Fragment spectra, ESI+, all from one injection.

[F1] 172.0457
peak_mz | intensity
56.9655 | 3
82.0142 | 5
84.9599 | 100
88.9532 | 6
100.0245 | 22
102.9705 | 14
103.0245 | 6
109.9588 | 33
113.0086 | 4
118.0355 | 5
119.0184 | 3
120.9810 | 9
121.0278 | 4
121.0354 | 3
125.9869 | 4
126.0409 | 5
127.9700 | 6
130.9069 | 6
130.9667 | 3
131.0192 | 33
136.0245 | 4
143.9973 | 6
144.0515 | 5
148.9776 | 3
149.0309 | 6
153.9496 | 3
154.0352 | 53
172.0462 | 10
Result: No annotation. tR 13 s.

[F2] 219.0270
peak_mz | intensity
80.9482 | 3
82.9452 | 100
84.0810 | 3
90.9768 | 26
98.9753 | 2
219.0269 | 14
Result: No confident match or formula. tR 14 s.

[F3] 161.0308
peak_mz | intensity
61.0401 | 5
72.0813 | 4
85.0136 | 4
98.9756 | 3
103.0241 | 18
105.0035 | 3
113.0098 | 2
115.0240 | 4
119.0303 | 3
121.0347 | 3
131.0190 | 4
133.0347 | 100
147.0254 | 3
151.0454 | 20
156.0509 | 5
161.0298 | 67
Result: Unassigned. tR 16 s.

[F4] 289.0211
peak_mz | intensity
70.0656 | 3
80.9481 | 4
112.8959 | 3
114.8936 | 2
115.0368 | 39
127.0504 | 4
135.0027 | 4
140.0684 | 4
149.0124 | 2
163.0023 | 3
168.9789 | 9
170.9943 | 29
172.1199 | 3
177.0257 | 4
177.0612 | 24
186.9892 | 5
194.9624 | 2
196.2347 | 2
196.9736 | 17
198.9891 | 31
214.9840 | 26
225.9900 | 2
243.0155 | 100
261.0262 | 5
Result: Not annotated. tR 16 s.

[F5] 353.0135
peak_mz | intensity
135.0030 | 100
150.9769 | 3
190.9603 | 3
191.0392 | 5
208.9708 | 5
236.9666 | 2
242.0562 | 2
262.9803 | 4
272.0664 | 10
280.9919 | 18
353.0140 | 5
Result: Not annotated. tR 16 s.

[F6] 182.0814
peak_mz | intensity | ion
85.0591 | 3 | 
87.0443 | 5 | 
91.0544 | 7 | C7H7+ (loss of C2H5NO3)
95.0492 | 3 | C6H7O+ (loss of C3H5NO2)
96.0445 | 3 | 
96.9721 | 4 | 
105.9633 | 3 | 
112.9669 | 19 | 
117.9457 | 3 | 
119.0493 | 23 | C8H7O+ (loss of CH5NO2)
123.0442 | 37 | C7H7O2+ (loss of C2H5NO)
130.9777 | 4 | 
136.0759 | 100 | C8H10NO+ (loss of CH2O2)
140.9621 | 6 | 
147.0442 | 22 | C9H7O2+ (loss of H2O + NH3)
158.9725 | 5 | 
165.0549 | 40 | C9H9O3+ (loss of NH3)
182.0813 | 8 | C9H12NO3+ precursor
Result: Putatively Tyrosine (C9H11NO3, [M+H]+): NC(Cc1ccc(O)cc1)C(=O)O. Belongs to Organic acids and derivatives / Carboxylic acids and derivatives. tR 17 s.

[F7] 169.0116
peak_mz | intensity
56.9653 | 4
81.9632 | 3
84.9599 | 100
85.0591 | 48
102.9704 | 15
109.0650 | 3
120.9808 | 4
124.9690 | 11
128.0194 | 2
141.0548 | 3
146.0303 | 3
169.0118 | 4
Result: No confident match or formula. tR 17 s.

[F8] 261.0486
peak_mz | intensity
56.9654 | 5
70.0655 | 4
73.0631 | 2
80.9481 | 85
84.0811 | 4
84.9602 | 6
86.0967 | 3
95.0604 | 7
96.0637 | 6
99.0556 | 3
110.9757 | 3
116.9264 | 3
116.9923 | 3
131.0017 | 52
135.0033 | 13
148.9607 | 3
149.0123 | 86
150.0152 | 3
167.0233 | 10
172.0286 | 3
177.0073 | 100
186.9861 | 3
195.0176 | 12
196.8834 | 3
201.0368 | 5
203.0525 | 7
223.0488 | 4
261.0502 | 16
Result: Not annotated. tR 17 s.

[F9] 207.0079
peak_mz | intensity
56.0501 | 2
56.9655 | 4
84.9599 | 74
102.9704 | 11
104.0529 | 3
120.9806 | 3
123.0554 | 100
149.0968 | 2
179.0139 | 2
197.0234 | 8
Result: No annotation. tR 20 s.

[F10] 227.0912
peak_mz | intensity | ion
85.0654 | 2 | 
93.0699 | 4 | 
103.0543 | 3 | 
107.0493 | 3 | 
121.0648 | 9 | C8H9O+ (loss of C3H6O4)
131.0495 | 6 | C9H7O+ (loss of C2H8O4)
137.0600 | 5 | C8H9O2+ (loss of C3H6O3)
140.0472 | 3 | 
149.0602 | 18 | C9H9O2+ (loss of C2H6O3)
152.0572 | 2 | 
153.0603 | 3 | 
155.0704 | 4 | 
159.0446 | 6 | C10H7O2+ (loss of CH8O3)
167.0706 | 100 | C9H11O3+ (loss of C2H4O2)
177.0548 | 33 | C10H9O3+ (loss of CH6O2)
195.0775 | 10 | 
209.0801 | 9 | C11H13O4+ (loss of H2O)
227.0894 | 11 | C11H15O5+ precursor
Result: Ion C11H15O5+, likely [M+H]+ of C11H14O5; structure open. tR 23 s.

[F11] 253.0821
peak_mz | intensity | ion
55.0184 | 3 | C3H3O+ (loss of C8H10N2O4)
120.0809 | 30 | C8H10N+ (loss of C3H3NO5)
121.0398 | 8 | C6H5N2O+ (loss of C5H8O4)
125.1268 | 2 | 
136.0620 | 3 | 
136.0765 | 6 | C8H10NO+ (loss of C3H3NO4)
139.0505 | 24 | C6H7N2O2+ (loss of C5H6O3)
182.0809 | 3 | C9H12NO3+ (loss of C2HNO2)
193.9031 | 2 | 
217.0612 | 5 | C11H9N2O3+ (loss of 2 H2O)
235.0716 | 23 | C11H11N2O4+ (loss of H2O)
253.0823 | 100 | C11H13N2O5+ precursor
Result: Ion C11H13N2O5+, likely [M+H]+ of C11H12N2O5; structure open. Likely class: Pyridines and derivatives. tR 24 s.
Ranked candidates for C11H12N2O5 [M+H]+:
  O=C(O)CCCC(=O)Nc1ncccc1C(=O)O (in silico), p=0.15
  none of these, p=0.85

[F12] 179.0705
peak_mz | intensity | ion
55.0184 | 4 | C3H3O+ (loss of C7H8O2)
69.0340 | 3 | 
74.9819 | 3 | 
77.8711 | 7 | 
77.8752 | 3 | 
87.0443 | 5 | C4H7O2+ (loss of C6H4O)
91.0545 | 11 | C7H7+ (loss of C3H4O3)
97.0286 | 11 | C5H5O2+ (loss of C5H6O)
105.0698 | 5 | C8H9+ (loss of C2H2O3)
119.0494 | 46 | C8H7O+ (loss of C2H4O2)
133.0654 | 5 | C9H9O+ (loss of CH2O2)
133.1006 | 4 | 
137.0597 | 8 | C8H9O2+ (loss of C2H2O)
147.0441 | 100 | C9H7O2+ (loss of CH4O)
151.0757 | 7 | C9H11O2+ (loss of CO)
153.0503 | 7 | 
161.0598 | 10 | C10H9O2+ (loss of H2O)
179.0693 | 24 | C10H11O3+ precursor
Result: Composition C10H11O3+; not identified further. tR 25 s.
Ranked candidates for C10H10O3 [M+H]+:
  Methyl 4-hydroxycinnamate, COC(=O)C=Cc1ccc(O)cc1, p=0.30
  Coniferyl aldehyde, COc1cc(C=CC=O)ccc1O, p=0.12
  none of these, p=0.58

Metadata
Source: Homo sapiens
Acquired on: Q Exactive
Material: skin swab
Data set: Pharm vs Control Skin study
Repository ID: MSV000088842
